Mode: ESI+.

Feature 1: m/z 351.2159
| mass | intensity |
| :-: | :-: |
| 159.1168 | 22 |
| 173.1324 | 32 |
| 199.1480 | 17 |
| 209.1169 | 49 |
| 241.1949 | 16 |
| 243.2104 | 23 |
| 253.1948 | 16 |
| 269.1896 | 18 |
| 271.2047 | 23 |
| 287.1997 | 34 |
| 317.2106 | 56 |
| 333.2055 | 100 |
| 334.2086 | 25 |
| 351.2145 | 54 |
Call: Ion formula C20H31O5+; adduct and structure open. Estimated probability 1.00. Elutes at 4.2 min.
Peaks: 351.2145 C20H31O5+ (precursor); 333.2055 C20H29O4+ (loss of H2O); 287.1997 C19H27O2+ (loss of CH2O2 + H2O); 271.2047 C19H27O+ (loss of CH4O4); 269.1896 C19H25O+ (loss of CH6O4); 253.1948 C19H25+ (loss of CH6O5); 243.2104 C18H27+; 241.1949 C18H25+; 209.1169 C12H17O3+; 199.1480 C15H19+; 173.1324 C13H17+; 159.1168 C12H15+

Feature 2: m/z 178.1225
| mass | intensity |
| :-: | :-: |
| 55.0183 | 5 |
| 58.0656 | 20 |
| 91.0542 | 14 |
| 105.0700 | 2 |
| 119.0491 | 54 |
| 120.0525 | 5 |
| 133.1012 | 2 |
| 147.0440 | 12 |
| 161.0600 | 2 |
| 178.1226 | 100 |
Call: Ion formula C11H16NO+; adduct and structure open. Estimated probability 1.00. Elutes at 4.3 min.
Peaks: 178.1226 C11H16NO+ (precursor); 133.1012 C10H13+ (loss of CH3NO); 119.0491 C8H7O+ (loss of C3H9N); 105.0700 C8H9+ (loss of C3H7NO); 91.0542 C7H7+ (loss of C4H9NO); 58.0656 C3H8N+; 55.0183 C3H3O+
Chance of each structure for C11H16NO [M]+: (2-formylphenyl)methyl-trimethylazanium, C[N+](C)(C)Cc1ccccc1C=O (16%); trimethyl(phenacyl)azanium, C[N+](C)(C)CC(=O)c1ccccc1 (9%); (3-formylphenyl)methyl-trimethylazanium, C[N+](C)(C)Cc1cccc(C=O)c1 (6%); not listed (69%)

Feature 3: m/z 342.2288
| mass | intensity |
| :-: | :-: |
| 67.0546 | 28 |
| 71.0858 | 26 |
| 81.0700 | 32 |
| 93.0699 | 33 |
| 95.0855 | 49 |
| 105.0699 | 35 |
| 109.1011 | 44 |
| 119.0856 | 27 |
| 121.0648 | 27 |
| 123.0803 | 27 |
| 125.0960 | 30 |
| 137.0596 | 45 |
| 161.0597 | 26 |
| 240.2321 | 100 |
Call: Ion formula C18H32NO5+; adduct and structure open. Estimated probability 0.93. Elutes at 4.3 min.
Peaks: 240.2321 C15H30NO+; 161.0597 C10H9O2+; 125.0960 C8H13O+; 123.0803 C8H11O+; 119.0856 C9H11+; 109.1011 C8H13+; 105.0699 C8H9+; 95.0855 C7H11+; 93.0699 C7H9+; 81.0700 C6H9+; 71.0858 C5H11+; 67.0546 C5H7+

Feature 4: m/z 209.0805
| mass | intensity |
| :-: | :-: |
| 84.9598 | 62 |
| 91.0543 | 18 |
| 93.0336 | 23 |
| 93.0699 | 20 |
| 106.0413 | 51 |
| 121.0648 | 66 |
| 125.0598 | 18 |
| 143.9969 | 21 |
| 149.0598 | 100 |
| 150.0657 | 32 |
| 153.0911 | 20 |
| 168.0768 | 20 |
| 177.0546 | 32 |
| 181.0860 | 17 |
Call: Ion formula C11H13O4+; adduct and structure open. Estimated probability 0.99. Elutes at 4.3 min.
Peaks: 181.0860 C10H13O3+ (loss of CO); 177.0546 C10H9O3+ (loss of CH4O); 153.0911 C9H13O2+ (loss of C2O2); 149.0598 C9H9O2+ (loss of C2H4O2); 125.0598 C7H9O2+ (loss of C4H4O2); 106.0413 C7H6O+•; 93.0699 C7H9+; 93.0336 C6H5O+; 91.0543 C7H7+

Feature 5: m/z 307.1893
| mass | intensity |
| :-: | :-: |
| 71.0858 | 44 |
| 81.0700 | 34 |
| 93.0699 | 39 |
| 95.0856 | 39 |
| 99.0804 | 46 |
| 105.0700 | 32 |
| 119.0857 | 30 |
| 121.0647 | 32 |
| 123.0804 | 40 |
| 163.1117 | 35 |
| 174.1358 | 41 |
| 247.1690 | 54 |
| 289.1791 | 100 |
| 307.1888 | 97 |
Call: Ion formula C18H27O4+; adduct and structure open. Estimated probability 0.99. Elutes at 4.3 min.
Peaks: 307.1888 C18H27O4+ (precursor); 289.1791 C18H25O3+ (loss of H2O); 247.1690 C16H23O2+ (loss of C2H4O2); 163.1117 C11H15O+; 123.0804 C8H11O+; 119.0857 C9H11+; 105.0700 C8H9+; 99.0804 C6H11O+; 95.0856 C7H11+; 93.0699 C7H9+; 81.0700 C6H9+; 71.0858 C5H11+

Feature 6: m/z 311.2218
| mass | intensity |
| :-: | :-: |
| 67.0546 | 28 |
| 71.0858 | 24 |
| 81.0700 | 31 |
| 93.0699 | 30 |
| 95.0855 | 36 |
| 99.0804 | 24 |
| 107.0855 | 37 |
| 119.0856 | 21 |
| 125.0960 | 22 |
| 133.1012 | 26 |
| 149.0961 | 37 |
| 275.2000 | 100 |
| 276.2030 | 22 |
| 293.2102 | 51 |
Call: Ion formula C18H31O4+; adduct and structure open. Likely class: Fatty Acyls. Estimated probability 1.00. Elutes at 4.3 min.
Peaks: 293.2102 C18H29O3+ (loss of H2O); 275.2000 C18H27O2+ (loss of 2 H2O); 149.0961 C10H13O+; 133.1012 C10H13+; 125.0960 C8H13O+; 119.0856 C9H11+; 107.0855 C8H11+; 99.0804 C6H11O+; 95.0855 C7H11+; 93.0699 C7H9+; 81.0700 C6H9+; 71.0858 C5H11+; 67.0546 C5H7+

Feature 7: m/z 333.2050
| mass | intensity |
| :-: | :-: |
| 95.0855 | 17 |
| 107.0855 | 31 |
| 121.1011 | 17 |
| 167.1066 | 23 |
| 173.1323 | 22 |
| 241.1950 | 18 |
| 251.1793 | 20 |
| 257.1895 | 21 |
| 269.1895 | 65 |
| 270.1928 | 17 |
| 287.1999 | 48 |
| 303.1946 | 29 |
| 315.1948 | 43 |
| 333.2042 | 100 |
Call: Ion formula C20H29O4+; adduct and structure open. Estimated probability 1.00. Elutes at 4.3 min.
Peaks: 333.2042 C20H29O4+ (precursor); 315.1948 C20H27O3+ (loss of H2O); 303.1946 C19H27O3+ (loss of CH2O); 287.1999 C19H27O2+ (loss of CH2O2); 269.1895 C19H25O+ (loss of CH2O2 + H2O); 257.1895 C18H25O+ (loss of C2H4O3); 251.1793 C19H23+ (loss of CH6O4); 241.1950 C18H25+ (loss of C2H4O4); 173.1323 C13H17+; 167.1066 C10H15O2+; 121.1011 C9H13+; 107.0855 C8H11+; 95.0855 C7H11+

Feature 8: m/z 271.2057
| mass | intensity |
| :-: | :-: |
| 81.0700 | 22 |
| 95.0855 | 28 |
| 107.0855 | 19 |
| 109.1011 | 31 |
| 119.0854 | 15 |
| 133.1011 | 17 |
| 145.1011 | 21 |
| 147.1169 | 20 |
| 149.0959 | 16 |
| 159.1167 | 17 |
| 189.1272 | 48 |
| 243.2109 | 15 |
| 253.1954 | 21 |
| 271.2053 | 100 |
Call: Ion formula C19H27O+; adduct and structure open. Estimated probability 1.00. Elutes at 4.4 min.
Peaks: 271.2053 C19H27O+ (precursor); 253.1954 C19H25+ (loss of H2O); 243.2109 C18H27+ (loss of CO); 189.1272 C13H17O+ (loss of C6H10); 159.1167 C12H15+; 149.0959 C10H13O+; 147.1169 C11H15+; 145.1011 C11H13+; 133.1011 C10H13+; 119.0854 C9H11+; 109.1011 C8H13+; 107.0855 C8H11+; 95.0855 C7H11+; 81.0700 C6H9+

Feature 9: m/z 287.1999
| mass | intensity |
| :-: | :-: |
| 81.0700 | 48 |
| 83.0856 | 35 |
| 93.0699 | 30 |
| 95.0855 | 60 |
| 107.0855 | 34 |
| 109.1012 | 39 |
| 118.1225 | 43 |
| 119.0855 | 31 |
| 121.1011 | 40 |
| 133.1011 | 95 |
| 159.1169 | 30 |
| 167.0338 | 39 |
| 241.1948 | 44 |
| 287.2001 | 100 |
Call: Ion formula C19H27O2+; adduct and structure open. Estimated probability 1.00. Elutes at 4.4 min.
Peaks: 287.2001 C19H27O2+ (precursor); 241.1948 C18H25+ (loss of CH2O2); 159.1169 C12H15+; 133.1011 C10H13+; 121.1011 C9H13+; 119.0855 C9H11+; 109.1012 C8H13+; 107.0855 C8H11+; 95.0855 C7H11+; 93.0699 C7H9+; 83.0856 C6H11+; 81.0700 C6H9+

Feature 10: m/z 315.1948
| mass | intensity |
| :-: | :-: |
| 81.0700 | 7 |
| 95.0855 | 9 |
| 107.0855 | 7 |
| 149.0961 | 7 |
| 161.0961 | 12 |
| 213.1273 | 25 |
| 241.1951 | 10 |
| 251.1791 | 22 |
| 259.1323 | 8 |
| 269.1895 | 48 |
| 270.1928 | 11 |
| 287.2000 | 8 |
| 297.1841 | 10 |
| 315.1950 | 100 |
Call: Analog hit: 7-hydroxy-1,4a-dimethyl-9-oxo-7-propan-2-yl-2,3,4,4b,5,6,10,10a-octahydrophenanthrene-1-carboxylic acid | CC(C)C1(O)C=C2C(=O)CC3C(C)(C(=O)O)CCCC3(C)C2CC1 | [M+H-H2O]+ | delta -2.0157 | -H2. 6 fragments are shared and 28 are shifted. Ion formula C20H27O3+. The formula is firmer than the structure. Elutes at 4.4 min.
Peaks: 315.1950 C20H27O3+ (precursor); 297.1841 C20H25O2+ (loss of H2O); 269.1895 C19H25O+ (loss of CH2O2); 259.1323 C16H19O3+ (loss of C4H8); 251.1791 C19H23+ (loss of CH2O2 + H2O); 241.1951 C18H25+ (loss of C2H2O3); 213.1273 C15H17O+; 161.0961 C11H13O+; 149.0961 C10H13O+; 107.0855 C8H11+; 95.0855 C7H11+; 81.0700 C6H9+

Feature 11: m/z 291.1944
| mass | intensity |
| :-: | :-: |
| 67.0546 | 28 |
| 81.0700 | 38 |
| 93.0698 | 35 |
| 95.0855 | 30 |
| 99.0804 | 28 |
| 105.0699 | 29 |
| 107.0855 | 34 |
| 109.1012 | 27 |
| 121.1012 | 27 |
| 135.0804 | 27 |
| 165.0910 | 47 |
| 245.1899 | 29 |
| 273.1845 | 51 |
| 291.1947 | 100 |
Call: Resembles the [M+H-2H2O]+ spectrum of FA 18:2;O3 (m/z 293.2111); the precursor differs by -H2. (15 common, 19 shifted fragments) That gives C18H27O3+. The link is tentative. Elutes at 4.4 min.
Peaks: 291.1947 C18H27O3+ (precursor); 273.1845 C18H25O2+ (loss of H2O); 245.1899 C17H25O+ (loss of CH2O2); 135.0804 C9H11O+; 121.1012 C9H13+; 109.1012 C8H13+; 107.0855 C8H11+; 105.0699 C8H9+; 95.0855 C7H11+; 93.0698 C7H9+; 81.0700 C6H9+; 67.0546 C5H7+

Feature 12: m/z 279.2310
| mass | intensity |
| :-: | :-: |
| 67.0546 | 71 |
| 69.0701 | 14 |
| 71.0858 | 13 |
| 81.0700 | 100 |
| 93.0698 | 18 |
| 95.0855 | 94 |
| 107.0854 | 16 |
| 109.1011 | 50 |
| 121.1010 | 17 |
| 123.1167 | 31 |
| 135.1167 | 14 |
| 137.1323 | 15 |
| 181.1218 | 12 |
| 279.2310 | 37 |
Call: Ion formula C18H31O2+; adduct and structure open. Likely class: Fatty Acyls. Estimated probability 1.00. Elutes at 4.4 min.
Peaks: 279.2310 C18H31O2+ (precursor); 181.1218 C11H17O2+ (loss of C7H14); 137.1323 C10H17+; 135.1167 C10H15+; 123.1167 C9H15+; 121.1010 C9H13+; 109.1011 C8H13+; 107.0854 C8H11+; 95.0855 C7H11+; 93.0698 C7H9+; 81.0700 C6H9+; 71.0858 C5H11+; 69.0701 C5H9+; 67.0546 C5H7+

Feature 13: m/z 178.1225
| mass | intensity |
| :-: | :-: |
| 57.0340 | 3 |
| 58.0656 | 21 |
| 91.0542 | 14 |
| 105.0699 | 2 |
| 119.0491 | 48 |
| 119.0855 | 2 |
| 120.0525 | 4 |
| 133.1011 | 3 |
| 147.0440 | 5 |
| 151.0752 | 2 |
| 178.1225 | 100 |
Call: Ion formula C11H16NO+; adduct and structure open. Estimated probability 1.00. Elutes at 4.4 min.
Peaks: 178.1225 C11H16NO+ (precursor); 133.1011 C10H13+ (loss of CH3NO); 119.0855 C9H11+ (loss of C2H5NO); 119.0491 C8H7O+ (loss of C3H9N); 105.0699 C8H9+ (loss of C3H7NO); 91.0542 C7H7+ (loss of C4H9NO); 58.0656 C3H8N+; 57.0340 C3H5O+
Chance of each structure for C11H16NO [M]+: (2-formylphenyl)methyl-trimethylazanium, C[N+](C)(C)Cc1ccccc1C=O (16%); trimethyl(phenacyl)azanium, C[N+](C)(C)CC(=O)c1ccccc1 (9%); (3-formylphenyl)methyl-trimethylazanium, C[N+](C)(C)Cc1cccc(C=O)c1 (6%); not listed (69%)

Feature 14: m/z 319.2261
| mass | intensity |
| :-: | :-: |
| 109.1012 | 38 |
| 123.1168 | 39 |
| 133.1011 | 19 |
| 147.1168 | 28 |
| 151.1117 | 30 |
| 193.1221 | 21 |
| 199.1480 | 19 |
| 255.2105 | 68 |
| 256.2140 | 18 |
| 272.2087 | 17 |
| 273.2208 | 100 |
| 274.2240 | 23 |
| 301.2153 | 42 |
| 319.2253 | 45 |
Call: Ion formula C20H31O3+; adduct and structure open. Likely class: Prenol lipids. Estimated probability 1.00. Elutes at 4.4 min.
Peaks: 319.2253 C20H31O3+ (precursor); 301.2153 C20H29O2+ (loss of H2O); 273.2208 C19H29O+ (loss of CH2O2); 255.2105 C19H27+ (loss of CH2O2 + H2O); 199.1480 C15H19+; 193.1221 C12H17O2+; 151.1117 C10H15O+; 147.1168 C11H15+; 133.1011 C10H13+; 123.1168 C9H15+; 109.1012 C8H13+

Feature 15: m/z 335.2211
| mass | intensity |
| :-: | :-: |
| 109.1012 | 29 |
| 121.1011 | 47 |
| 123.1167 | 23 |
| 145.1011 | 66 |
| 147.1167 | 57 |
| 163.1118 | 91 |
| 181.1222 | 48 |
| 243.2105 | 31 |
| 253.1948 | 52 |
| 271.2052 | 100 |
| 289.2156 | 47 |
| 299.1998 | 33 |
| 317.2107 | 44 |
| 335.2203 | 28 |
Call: Ion formula C20H31O4+; adduct and structure open. Estimated probability 1.00. Elutes at 4.5 min.
Peaks: 335.2203 C20H31O4+ (precursor); 317.2107 C20H29O3+ (loss of H2O); 299.1998 C20H27O2+ (loss of 2 H2O); 289.2156 C19H29O2+ (loss of CH2O2); 271.2052 C19H27O+ (loss of CH2O2 + H2O); 253.1948 C19H25+ (loss of CH6O4); 243.2105 C18H27+ (loss of C2H4O4); 181.1222 C11H17O2+; 163.1118 C11H15O+; 147.1167 C11H15+; 145.1011 C11H13+; 123.1167 C9H15+; 121.1011 C9H13+; 109.1012 C8H13+

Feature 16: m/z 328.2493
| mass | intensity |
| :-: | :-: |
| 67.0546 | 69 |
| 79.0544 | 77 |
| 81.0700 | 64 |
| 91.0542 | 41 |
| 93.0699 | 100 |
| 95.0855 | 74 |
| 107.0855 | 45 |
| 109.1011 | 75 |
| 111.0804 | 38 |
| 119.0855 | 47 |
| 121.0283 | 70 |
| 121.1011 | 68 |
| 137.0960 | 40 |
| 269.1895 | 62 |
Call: Ion C18H34NO4+, likely [M+NH4]+ of C18H30O4; structure open. Estimated probability 0.94. Elutes at 4.5 min.
Peaks: 137.0960 C9H13O+; 121.1011 C9H13+; 121.0283 C7H5O2+; 119.0855 C9H11+; 111.0804 C7H11O+; 109.1011 C8H13+; 107.0855 C8H11+; 95.0855 C7H11+; 93.0699 C7H9+; 91.0542 C7H7+; 81.0700 C6H9+; 79.0544 C6H7+; 67.0546 C5H7+

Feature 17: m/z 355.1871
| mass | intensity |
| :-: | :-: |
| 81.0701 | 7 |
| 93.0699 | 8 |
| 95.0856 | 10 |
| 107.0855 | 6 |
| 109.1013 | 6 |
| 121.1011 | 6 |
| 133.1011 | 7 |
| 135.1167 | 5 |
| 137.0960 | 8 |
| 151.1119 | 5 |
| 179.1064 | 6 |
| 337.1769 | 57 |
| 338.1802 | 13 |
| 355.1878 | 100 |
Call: Ion C20H28NaO4+, likely [M+Na]+ of C20H28O4; structure open. Estimated probability 0.98. Elutes at 4.5 min.
Peaks: 355.1878 C20H28NaO4+ (precursor); 337.1769 C20H26NaO3+ (loss of H2O); 179.1064 C11H15O2+; 151.1119 C10H15O+; 137.0960 C9H13O+; 135.1167 C10H15+; 133.1011 C10H13+; 121.1011 C9H13+; 109.1013 C8H13+; 107.0855 C8H11+; 95.0856 C7H11+; 93.0699 C7H9+; 81.0701 C6H9+
Chance of each structure for C20H28O4 [M+Na]+: CC1=CC2(O)C(=O)C(C)CC3C(CCC(C)(O)C=C2C1=O)C3(C)C (5%); CCCCCc1cc(O)c2c(c1)OC(C)(C)C1=C2C(O)C(O)CC1 (3%); cespihypotone, CC1=CCC2CCC3=C(C(O)(CC(C)CC(=O)C1)OC3=O)C2(C)C (3%); not listed (89%)

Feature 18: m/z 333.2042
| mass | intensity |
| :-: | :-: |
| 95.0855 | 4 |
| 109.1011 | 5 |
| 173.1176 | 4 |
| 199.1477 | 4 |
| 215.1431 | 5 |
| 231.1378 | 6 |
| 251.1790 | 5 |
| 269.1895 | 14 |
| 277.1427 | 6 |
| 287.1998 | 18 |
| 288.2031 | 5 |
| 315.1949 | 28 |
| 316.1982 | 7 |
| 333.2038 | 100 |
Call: Ion C20H29O4+, likely [M+H]+ of C20H28O4; structure open. Estimated probability 0.91. Elutes at 4.5 min.
Peaks: 333.2038 C20H29O4+ (precursor); 315.1949 C20H27O3+ (loss of H2O); 287.1998 C19H27O2+ (loss of CH2O2); 277.1427 C16H21O4+ (loss of C4H8); 269.1895 C19H25O+ (loss of CH2O2 + H2O); 251.1790 C19H23+ (loss of CH6O4); 231.1378 C15H19O2+; 215.1431 C15H19O+; 199.1477 C15H19+; 173.1176 C9H17O3+; 109.1011 C8H13+; 95.0855 C7H11+

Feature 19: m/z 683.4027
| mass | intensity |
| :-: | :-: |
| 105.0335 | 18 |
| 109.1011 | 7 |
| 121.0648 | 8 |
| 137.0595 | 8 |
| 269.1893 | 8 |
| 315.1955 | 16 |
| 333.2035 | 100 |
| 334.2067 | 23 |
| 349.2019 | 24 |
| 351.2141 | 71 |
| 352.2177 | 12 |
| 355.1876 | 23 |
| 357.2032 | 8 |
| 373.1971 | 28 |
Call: No annotation. Elutes at 4.5 min.

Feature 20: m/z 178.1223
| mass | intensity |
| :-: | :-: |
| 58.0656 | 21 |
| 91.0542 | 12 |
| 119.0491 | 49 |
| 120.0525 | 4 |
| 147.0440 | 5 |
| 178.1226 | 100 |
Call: Ion formula C11H16NO+; adduct and structure open. Estimated probability 1.00. Elutes at 4.6 min.
Peaks: 178.1226 C11H16NO+ (precursor); 119.0491 C8H7O+ (loss of C3H9N); 91.0542 C7H7+ (loss of C4H9NO); 58.0656 C3H8N+
Chance of each structure for C11H16NO [M]+: (2-formylphenyl)methyl-trimethylazanium, C[N+](C)(C)Cc1ccccc1C=O (16%); trimethyl(phenacyl)azanium, C[N+](C)(C)CC(=O)c1ccccc1 (9%); (3-formylphenyl)methyl-trimethylazanium, C[N+](C)(C)Cc1cccc(C=O)c1 (6%); not listed (69%)

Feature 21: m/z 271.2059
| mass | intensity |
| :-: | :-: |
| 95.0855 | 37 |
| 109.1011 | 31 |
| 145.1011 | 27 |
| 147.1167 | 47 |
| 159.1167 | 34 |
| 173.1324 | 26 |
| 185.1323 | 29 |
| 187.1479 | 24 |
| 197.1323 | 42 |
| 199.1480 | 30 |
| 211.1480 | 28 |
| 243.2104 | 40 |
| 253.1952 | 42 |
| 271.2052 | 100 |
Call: Ion formula C19H27O+; adduct and structure open. Likely class: Steroids and steroid derivatives. Estimated probability 1.00. Elutes at 4.6 min.
Peaks: 271.2052 C19H27O+ (precursor); 253.1952 C19H25+ (loss of H2O); 243.2104 C18H27+ (loss of CO); 211.1480 C16H19+ (loss of C3H8O); 199.1480 C15H19+ (loss of C4H8O); 197.1323 C15H17+ (loss of C4H10O); 187.1479 C14H19+ (loss of C5H8O); 185.1323 C14H17+ (loss of C5H10O); 173.1324 C13H17+ (loss of C6H10O); 159.1167 C12H15+; 147.1167 C11H15+; 145.1011 C11H13+; 109.1011 C8H13+; 95.0855 C7H11+

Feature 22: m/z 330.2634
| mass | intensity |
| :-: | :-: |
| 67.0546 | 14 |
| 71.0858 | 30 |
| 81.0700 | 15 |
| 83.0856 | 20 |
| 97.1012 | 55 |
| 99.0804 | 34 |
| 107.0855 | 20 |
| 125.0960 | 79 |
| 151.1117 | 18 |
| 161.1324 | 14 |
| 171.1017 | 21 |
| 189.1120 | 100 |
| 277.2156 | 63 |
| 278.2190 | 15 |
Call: Ion C18H36NO4+, likely [M+NH4]+ of C18H32O4; structure open. Likely class: Fatty Acyls. Estimated probability 0.98. Elutes at 4.7 min.
Peaks: 277.2156 C18H29O2+ (loss of 2 H2O + NH3); 189.1120 C9H17O4+; 171.1017 C9H15O3+; 161.1324 C12H17+; 151.1117 C10H15O+; 125.0960 C8H13O+; 107.0855 C8H11+; 99.0804 C6H11O+; 97.1012 C7H13+; 83.0856 C6H11+; 81.0700 C6H9+; 71.0858 C5H11+; 67.0546 C5H7+

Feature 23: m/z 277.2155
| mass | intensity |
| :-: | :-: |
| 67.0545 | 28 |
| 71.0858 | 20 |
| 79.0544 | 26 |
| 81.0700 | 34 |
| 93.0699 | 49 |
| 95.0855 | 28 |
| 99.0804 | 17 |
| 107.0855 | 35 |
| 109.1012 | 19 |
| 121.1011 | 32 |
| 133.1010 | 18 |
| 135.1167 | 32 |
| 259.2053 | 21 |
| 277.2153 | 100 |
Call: Ion formula C18H29O2+; adduct and structure open. Estimated probability 1.00. Elutes at 4.7 min.
Peaks: 277.2153 C18H29O2+ (precursor); 259.2053 C18H27O+ (loss of H2O); 135.1167 C10H15+; 133.1010 C10H13+; 121.1011 C9H13+; 109.1012 C8H13+; 107.0855 C8H11+; 99.0804 C6H11O+; 95.0855 C7H11+; 93.0699 C7H9+; 81.0700 C6H9+; 79.0544 C6H7+; 71.0858 C5H11+; 67.0545 C5H7+

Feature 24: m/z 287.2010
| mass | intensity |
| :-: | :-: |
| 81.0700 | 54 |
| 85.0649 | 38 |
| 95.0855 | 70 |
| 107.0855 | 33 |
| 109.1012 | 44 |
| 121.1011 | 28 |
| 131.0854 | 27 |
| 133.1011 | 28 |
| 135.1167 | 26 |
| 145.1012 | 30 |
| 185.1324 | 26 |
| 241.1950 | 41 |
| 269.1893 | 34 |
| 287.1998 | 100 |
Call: Ion formula C19H27O2+; adduct and structure open. Estimated probability 1.00. Elutes at 4.7 min.
Peaks: 287.1998 C19H27O2+ (precursor); 269.1893 C19H25O+ (loss of H2O); 241.1950 C18H25+ (loss of CH2O2); 185.1324 C14H17+; 145.1012 C11H13+; 135.1167 C10H15+; 133.1011 C10H13+; 131.0854 C10H11+; 121.1011 C9H13+; 109.1012 C8H13+; 107.0855 C8H11+; 95.0855 C7H11+; 85.0649 C5H9O+; 81.0700 C6H9+

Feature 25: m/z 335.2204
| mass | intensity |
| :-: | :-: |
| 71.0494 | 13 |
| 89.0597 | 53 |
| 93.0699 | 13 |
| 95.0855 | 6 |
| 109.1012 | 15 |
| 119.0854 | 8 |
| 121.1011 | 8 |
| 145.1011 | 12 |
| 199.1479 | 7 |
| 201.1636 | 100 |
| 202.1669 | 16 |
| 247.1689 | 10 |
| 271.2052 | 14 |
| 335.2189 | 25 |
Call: Ion formula C20H31O4+; adduct and structure open. Estimated probability 1.00. Elutes at 4.7 min.
Peaks: 335.2189 C20H31O4+ (precursor); 271.2052 C19H27O+ (loss of CH2O2 + H2O); 247.1689 C16H23O2+ (loss of C4H8O2); 201.1636 C15H21+; 199.1479 C15H19+; 145.1011 C11H13+; 121.1011 C9H13+; 119.0854 C9H11+; 109.1012 C8H13+; 95.0855 C7H11+; 93.0699 C7H9+; 71.0494 C4H7O+

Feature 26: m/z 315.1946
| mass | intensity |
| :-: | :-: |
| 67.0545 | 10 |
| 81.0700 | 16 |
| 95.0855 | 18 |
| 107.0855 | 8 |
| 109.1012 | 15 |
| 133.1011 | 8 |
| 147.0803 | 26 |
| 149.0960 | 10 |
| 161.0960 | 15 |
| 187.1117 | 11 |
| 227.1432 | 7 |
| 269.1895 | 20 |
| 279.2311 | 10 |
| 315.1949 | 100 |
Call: Ion formula C20H27O3+; adduct and structure open. Estimated probability 1.00. Elutes at 4.8 min.
Peaks: 315.1949 C20H27O3+ (precursor); 269.1895 C19H25O+ (loss of CH2O2); 227.1432 C16H19O+ (loss of C4H8O2); 187.1117 C13H15O+; 161.0960 C11H13O+; 149.0960 C10H13O+; 147.0803 C10H11O+; 133.1011 C10H13+; 109.1012 C8H13+; 107.0855 C8H11+; 95.0855 C7H11+; 81.0700 C6H9+; 67.0545 C5H7+

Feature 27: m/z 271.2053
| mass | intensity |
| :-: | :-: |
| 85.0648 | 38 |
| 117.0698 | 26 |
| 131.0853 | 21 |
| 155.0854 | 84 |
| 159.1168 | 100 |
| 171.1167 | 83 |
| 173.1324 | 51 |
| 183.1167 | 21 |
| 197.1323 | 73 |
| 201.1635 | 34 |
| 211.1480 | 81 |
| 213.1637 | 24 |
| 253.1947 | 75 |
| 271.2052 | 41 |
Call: Ion formula C19H27O+; adduct and structure open. Estimated probability 1.00. Elutes at 4.8 min.
Peaks: 271.2052 C19H27O+ (precursor); 253.1947 C19H25+ (loss of H2O); 213.1637 C16H21+ (loss of C3H6O); 211.1480 C16H19+ (loss of C3H8O); 201.1635 C15H21+ (loss of C4H6O); 197.1323 C15H17+ (loss of C4H10O); 183.1167 C14H15+ (loss of C5H12O); 173.1324 C13H17+ (loss of C6H10O); 171.1167 C13H15+; 159.1168 C12H15+; 155.0854 C12H11+; 131.0853 C10H11+; 117.0698 C9H9+; 85.0648 C5H9O+

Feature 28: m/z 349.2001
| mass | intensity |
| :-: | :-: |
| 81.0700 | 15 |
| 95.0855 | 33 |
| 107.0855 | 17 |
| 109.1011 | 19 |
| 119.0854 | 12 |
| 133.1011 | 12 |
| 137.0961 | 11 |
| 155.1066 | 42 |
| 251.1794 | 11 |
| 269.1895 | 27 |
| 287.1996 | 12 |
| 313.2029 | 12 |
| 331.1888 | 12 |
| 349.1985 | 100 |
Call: Ion formula C20H29O5+; adduct and structure open. Estimated probability 0.98. Elutes at 4.8 min.
Peaks: 349.1985 C20H29O5+ (precursor); 331.1888 C20H27O4+ (loss of H2O); 287.1996 C19H27O2+ (loss of CH2O3); 269.1895 C19H25O+ (loss of CH4O4); 251.1794 C19H23+ (loss of CH6O5); 155.1066 C9H15O2+; 137.0961 C9H13O+; 133.1011 C10H13+; 119.0854 C9H11+; 109.1011 C8H13+; 107.0855 C8H11+; 95.0855 C7H11+; 81.0700 C6H9+

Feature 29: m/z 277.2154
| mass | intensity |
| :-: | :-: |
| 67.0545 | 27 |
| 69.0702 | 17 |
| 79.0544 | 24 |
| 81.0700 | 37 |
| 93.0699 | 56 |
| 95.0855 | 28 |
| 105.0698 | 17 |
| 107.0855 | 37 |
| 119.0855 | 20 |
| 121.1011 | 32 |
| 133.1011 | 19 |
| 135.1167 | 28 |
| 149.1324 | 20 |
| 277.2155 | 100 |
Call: Ion formula C18H29O2+; adduct and structure open. Estimated probability 1.00. Elutes at 4.9 min.
Peaks: 277.2155 C18H29O2+ (precursor); 149.1324 C11H17+; 135.1167 C10H15+; 133.1011 C10H13+; 121.1011 C9H13+; 119.0855 C9H11+; 107.0855 C8H11+; 105.0698 C8H9+; 95.0855 C7H11+; 93.0699 C7H9+; 81.0700 C6H9+; 79.0544 C6H7+; 69.0702 C5H9+; 67.0545 C5H7+

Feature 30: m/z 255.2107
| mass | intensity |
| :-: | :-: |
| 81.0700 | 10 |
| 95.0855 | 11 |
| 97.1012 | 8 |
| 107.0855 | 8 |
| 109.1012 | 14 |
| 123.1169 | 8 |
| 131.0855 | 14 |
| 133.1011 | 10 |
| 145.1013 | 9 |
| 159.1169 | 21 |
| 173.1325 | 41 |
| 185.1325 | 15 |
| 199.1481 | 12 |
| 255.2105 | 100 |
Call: Ion formula C19H27+; adduct and structure open. Estimated probability 1.00. Elutes at 4.9 min.
Peaks: 255.2105 C19H27+ (precursor); 199.1481 C15H19+ (loss of C4H8); 185.1325 C14H17+ (loss of C5H10); 173.1325 C13H17+ (loss of C6H10); 159.1169 C12H15+ (loss of C7H12); 145.1013 C11H13+; 133.1011 C10H13+; 131.0855 C10H11+; 123.1169 C9H15+; 109.1012 C8H13+; 107.0855 C8H11+; 97.1012 C7H13+; 95.0855 C7H11+; 81.0700 C6H9+

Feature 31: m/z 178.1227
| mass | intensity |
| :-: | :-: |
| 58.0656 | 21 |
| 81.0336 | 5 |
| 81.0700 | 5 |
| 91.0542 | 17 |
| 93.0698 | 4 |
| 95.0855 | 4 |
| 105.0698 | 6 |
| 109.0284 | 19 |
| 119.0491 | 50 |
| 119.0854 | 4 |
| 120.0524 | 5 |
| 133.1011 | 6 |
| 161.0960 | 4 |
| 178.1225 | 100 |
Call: Ion formula C11H16NO+; adduct and structure open. Estimated probability 1.00. Elutes at 4.9 min.
Peaks: 178.1225 C11H16NO+ (precursor); 161.0960 C11H13O+ (loss of NH3); 133.1011 C10H13+ (loss of CH3NO); 119.0854 C9H11+ (loss of C2H5NO); 119.0491 C8H7O+ (loss of C3H9N); 105.0698 C8H9+ (loss of C3H7NO); 95.0855 C7H11+ (loss of C4H5NO); 93.0698 C7H9+ (loss of C4H7NO); 91.0542 C7H7+ (loss of C4H9NO); 81.0700 C6H9+ (loss of C5H7NO); 81.0336 C5H5O+ (loss of C6H11N); 58.0656 C3H8N+
Chance of each structure for C11H16NO [M]+: (2-formylphenyl)methyl-trimethylazanium, C[N+](C)(C)Cc1ccccc1C=O (16%); trimethyl(phenacyl)azanium, C[N+](C)(C)CC(=O)c1ccccc1 (9%); (3-formylphenyl)methyl-trimethylazanium, C[N+](C)(C)Cc1cccc(C=O)c1 (6%); not listed (69%)

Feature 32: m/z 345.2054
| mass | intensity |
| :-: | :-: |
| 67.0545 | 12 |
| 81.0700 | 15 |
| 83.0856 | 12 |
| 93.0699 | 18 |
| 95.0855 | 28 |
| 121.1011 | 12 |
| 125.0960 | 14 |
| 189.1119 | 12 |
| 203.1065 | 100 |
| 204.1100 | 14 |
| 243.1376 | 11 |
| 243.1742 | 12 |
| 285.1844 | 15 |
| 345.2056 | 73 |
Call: Ion C21H29O4+, likely [M+H]+ of C21H28O4; structure open. Likely class: Prenol lipids. Estimated probability 0.90. Elutes at 4.9 min.
Peaks: 345.2056 C21H29O4+ (precursor); 285.1844 C19H25O2+ (loss of C2H4O2); 243.1742 C17H23O+; 243.1376 C16H19O2+; 203.1065 C13H15O2+; 189.1119 C9H17O4+; 125.0960 C8H13O+; 121.1011 C9H13+; 95.0855 C7H11+; 93.0699 C7H9+; 83.0856 C6H11+; 81.0700 C6H9+; 67.0545 C5H7+

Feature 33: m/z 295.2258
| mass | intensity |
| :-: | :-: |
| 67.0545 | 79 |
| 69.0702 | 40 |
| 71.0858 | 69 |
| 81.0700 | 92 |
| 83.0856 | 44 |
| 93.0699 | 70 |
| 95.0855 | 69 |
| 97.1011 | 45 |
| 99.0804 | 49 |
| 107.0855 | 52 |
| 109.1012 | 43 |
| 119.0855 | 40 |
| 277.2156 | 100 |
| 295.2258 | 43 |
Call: Ion formula C18H31O3+; adduct and structure open. Estimated probability 1.00. Elutes at 4.9 min.
Peaks: 295.2258 C18H31O3+ (precursor); 277.2156 C18H29O2+ (loss of H2O); 119.0855 C9H11+; 109.1012 C8H13+; 107.0855 C8H11+; 99.0804 C6H11O+; 97.1011 C7H13+; 95.0855 C7H11+; 93.0699 C7H9+; 83.0856 C6H11+; 81.0700 C6H9+; 71.0858 C5H11+; 69.0702 C5H9+; 67.0545 C5H7+

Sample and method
Organism: Mus musculus
Mass spectrometer: Q Exactive
Study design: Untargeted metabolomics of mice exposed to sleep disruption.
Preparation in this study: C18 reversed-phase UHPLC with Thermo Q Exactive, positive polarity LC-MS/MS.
Strain: C57BL/6N
Treatment: sleep disruption (group not specified)
Method: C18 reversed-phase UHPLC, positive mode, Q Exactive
Study: ONR MouseStudy
Keywords: Sleep disruption
MassIVE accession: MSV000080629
